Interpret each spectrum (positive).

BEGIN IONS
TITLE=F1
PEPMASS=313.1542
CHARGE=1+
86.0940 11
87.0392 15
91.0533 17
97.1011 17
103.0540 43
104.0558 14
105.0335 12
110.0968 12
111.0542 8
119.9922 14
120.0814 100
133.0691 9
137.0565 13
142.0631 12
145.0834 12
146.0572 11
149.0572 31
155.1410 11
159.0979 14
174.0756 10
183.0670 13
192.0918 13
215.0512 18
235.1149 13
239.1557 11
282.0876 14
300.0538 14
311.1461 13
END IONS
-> Likely formula C18H20N2O3 ([M+H]+, ion C18H21N2O3+). Likely class: Carboxylic acids and derivatives. Confidence 0.96. tR 3.5 min.
Peak formulas, by exact mass: 91.0533 C7H7+; 97.1011 C7H13+; 103.0540 C8H7+; 105.0335 C7H5O+; 110.0968 C7H12N+; 111.0542 C5H7N2O+; 120.0814 C8H10N+; 183.0670 C12H9NO+•; 239.1557 C16H19N2+ loss of C2H2O3
Structure candidates for C18H20N2O3 [M+H]+, most likely first: Phe-Phe, NC(Cc1ccccc1)C(=O)NC(Cc1ccccc1)C(=O)O, p=0.09; CC(NC(=O)C(N)Cc1ccccc1)C(=O)Oc1ccccc1, p=0.04; other, p=0.87

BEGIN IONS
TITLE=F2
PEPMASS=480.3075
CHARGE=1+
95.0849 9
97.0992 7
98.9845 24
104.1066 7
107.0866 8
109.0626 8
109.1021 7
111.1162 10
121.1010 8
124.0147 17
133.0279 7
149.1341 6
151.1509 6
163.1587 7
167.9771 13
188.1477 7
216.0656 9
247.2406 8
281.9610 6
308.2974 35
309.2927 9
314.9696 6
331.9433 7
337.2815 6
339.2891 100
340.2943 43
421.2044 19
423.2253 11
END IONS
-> Composition C23H47NO7P+; not identified further. Likely class: Glycerophospholipids. Confidence 0.99. tR 6.8 min.
Peak formulas, by exact mass: 95.0849 C7H11+; 98.9845 H4O4P+; 104.1066 C5H14NO+; 107.0866 C8H11+; 109.1021 C8H13+; 111.1162 C8H15+; 121.1010 C9H13+; 124.0147 C2H7NO3P+; 133.0279 C8H5O2+; 247.2406 C18H31+; 339.2891 C21H39O3+

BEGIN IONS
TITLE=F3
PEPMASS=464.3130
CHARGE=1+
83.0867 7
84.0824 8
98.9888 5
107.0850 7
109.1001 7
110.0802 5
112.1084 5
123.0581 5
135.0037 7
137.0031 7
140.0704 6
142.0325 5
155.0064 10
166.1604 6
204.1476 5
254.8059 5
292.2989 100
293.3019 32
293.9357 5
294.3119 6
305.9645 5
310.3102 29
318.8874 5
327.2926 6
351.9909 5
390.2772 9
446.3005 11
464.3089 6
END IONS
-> Likely formula C23H46NO6P ([M+H]+, ion C23H47NO6P+). Likely class: Glycerophospholipids. Confidence 0.92. tR 7.0 min.
Peak formulas, by exact mass: 107.0850 C8H11+; 109.1001 C8H13+; 140.0704 C7H10NO2+; 292.2989 C20H38N+; 310.3102 C20H40NO+; 390.2772 C20H41NO4P+ loss of C3H6O2; 446.3005 C23H45NO5P+ loss of H2O; 464.3089 precursor
Structure candidates for C23H46NO6P [M+H]+, most likely first: CCCCCC=CCC=CCCCCCCCCNCCOP(=O)(O)OCC(O)CO (in silico), p=0.14; other, p=0.86

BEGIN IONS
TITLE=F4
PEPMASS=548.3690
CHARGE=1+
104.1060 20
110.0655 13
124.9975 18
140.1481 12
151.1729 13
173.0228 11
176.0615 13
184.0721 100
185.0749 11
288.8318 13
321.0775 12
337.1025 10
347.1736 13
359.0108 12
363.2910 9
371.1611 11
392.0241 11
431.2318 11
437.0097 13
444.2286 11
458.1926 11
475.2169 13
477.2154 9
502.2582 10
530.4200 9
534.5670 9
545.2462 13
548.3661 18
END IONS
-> Lipid: LPC 20:2 (C28H54NO7P, [M+H]+). tR 7.1 min.
Peak formulas, by exact mass: 104.1060 C5H14NO+; 363.2910 C23H39O3+; 548.3661 precursor

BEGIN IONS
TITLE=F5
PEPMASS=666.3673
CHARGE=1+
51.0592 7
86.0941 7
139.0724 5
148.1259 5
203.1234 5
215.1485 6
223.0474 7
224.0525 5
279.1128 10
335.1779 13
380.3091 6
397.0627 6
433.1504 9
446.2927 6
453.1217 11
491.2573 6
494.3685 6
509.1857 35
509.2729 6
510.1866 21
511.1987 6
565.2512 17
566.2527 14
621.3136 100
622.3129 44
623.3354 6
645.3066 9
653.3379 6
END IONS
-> Formula C37H44FN9O2 ([M+H]+), rings plus double bonds: 20. No structure assigned. tR 9.7 min.
Peak formulas, by exact mass: 203.1234 C14H16F+; 335.1779 C26H23+; 453.1217 C23H14FN8O2+; 509.1857 C27H22FN8O2+; 511.1987 C27H24FN8O2+; 566.2527 C31H31FN8O2+•; 621.3136 C35H38FN8O2+ loss of C2H7N; 622.3129 C35H39FN8O2+•

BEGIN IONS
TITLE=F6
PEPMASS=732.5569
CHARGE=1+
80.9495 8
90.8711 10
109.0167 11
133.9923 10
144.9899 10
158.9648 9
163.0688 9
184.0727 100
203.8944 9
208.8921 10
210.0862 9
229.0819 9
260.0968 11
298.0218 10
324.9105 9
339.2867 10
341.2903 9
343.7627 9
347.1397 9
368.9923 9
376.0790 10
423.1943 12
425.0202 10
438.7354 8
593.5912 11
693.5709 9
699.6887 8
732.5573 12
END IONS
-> PC 32:1, C40H78NO8P, [M+H]+; phosphatidylcholine by its class-specific fragments. tR 10.4 min.
Peak formulas, by exact mass: 109.0167 C5H3NO2+•; 144.9899 CH6O6P+; 229.0819 C7H18O6P+; 347.1397 C19H24O4P+; 732.5573 precursor

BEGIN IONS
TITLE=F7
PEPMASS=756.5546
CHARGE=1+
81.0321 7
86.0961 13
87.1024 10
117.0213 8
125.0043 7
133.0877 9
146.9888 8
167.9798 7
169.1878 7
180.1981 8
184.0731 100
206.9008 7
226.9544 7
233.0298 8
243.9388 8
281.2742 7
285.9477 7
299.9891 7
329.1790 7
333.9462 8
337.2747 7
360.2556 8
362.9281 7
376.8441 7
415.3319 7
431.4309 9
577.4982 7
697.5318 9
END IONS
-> Lipid: PC 34:3 (C42H78NO8P, [M+H]+). Only the total of carbons and double bonds is known. tR 10.6 min.
Peak formulas, by exact mass: 86.0961 C5H12N+; 337.2747 C21H37O3+; 360.2556 C22H34NO3+; 415.3319 C24H48O3P+

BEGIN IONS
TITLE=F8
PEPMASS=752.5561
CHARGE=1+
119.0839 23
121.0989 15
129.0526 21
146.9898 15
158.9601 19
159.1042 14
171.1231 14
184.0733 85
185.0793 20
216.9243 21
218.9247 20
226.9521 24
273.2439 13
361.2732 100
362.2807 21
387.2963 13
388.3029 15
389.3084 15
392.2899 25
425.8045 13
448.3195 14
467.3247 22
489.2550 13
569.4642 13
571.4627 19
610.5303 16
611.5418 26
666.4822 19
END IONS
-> Tentative composition C43H79NO7P+. Likely class: Glycerophospholipids. Confidence 0.85. tR 13.2 min.
Peak formulas, by exact mass: 159.1042 C11H13N+•; 273.2439 C16H33O3+; 361.2732 C23H37O3+; 362.2807 C19H41NO3P+; 389.3084 C28H39N+•; 392.2899 C20H43NO4P+; 448.3195 C23H47NO5P+; 610.5303 C37H73NO3P+; 611.5418 C41H71O3+; 666.4822 C38H69NO6P+ loss of C5H10O

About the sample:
Organism or sample type: Homo sapiens
Mass spectrometer: maXis
Material: sputum
Method: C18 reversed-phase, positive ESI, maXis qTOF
Dataset: Cross Sectional CF Sputum Samples
